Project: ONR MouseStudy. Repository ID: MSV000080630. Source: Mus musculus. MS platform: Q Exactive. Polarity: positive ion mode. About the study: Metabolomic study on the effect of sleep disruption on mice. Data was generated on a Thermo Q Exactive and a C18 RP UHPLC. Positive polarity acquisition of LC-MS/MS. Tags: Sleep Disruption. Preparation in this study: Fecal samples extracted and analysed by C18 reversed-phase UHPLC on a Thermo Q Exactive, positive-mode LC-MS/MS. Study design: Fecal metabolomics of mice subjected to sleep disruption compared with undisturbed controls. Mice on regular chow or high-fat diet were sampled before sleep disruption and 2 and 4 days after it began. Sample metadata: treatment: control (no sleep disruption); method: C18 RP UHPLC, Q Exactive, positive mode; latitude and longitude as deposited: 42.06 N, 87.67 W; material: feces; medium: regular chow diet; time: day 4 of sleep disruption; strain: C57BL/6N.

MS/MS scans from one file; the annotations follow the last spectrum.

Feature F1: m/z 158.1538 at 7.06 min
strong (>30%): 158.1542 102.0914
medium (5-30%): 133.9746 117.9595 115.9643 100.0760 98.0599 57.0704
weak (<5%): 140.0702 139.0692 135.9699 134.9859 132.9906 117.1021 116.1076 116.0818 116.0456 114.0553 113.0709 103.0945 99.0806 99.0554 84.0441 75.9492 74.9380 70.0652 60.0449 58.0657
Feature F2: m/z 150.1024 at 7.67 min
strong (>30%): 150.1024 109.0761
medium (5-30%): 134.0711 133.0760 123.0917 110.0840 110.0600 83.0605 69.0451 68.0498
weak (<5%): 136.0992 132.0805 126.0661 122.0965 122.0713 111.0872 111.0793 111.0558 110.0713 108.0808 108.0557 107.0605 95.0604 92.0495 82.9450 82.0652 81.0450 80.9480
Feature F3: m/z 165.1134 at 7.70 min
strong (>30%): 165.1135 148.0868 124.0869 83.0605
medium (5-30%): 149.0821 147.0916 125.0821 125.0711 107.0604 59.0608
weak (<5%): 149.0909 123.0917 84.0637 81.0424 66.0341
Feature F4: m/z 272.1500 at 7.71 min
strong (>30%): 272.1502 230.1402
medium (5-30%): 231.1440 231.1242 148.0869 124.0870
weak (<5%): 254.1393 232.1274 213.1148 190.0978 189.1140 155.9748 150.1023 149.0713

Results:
F1 (158.1538): C9H20NO+; most likely C9H19NO as [M+H]+. No structure assigned.
F2 (150.1024): The ion is C8H12N3+.
F3 (165.1134): The ion is C8H13N4+.
F4 (272.1500): The ion is C14H18N5O+. Another ion of the same compound would help confirm this.
